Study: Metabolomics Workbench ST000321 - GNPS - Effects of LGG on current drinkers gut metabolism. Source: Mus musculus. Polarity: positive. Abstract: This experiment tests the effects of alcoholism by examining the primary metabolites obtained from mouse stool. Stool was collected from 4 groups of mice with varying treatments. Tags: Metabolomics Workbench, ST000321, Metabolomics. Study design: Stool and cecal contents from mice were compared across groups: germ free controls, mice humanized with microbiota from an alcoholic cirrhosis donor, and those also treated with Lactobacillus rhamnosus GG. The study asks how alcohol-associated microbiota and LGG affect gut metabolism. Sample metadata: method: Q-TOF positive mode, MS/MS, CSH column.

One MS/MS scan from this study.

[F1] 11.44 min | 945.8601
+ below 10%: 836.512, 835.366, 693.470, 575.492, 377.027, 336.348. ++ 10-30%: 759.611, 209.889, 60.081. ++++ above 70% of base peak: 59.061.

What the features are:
F1 (945.8601): Ion formula C59H113N2O6+; adduct and structure open. Another ion of the same compound would help confirm this. Confidence 0.96.
Annotated peaks: 59.061 = C2H7N2+; 60.081 = C3H10N+
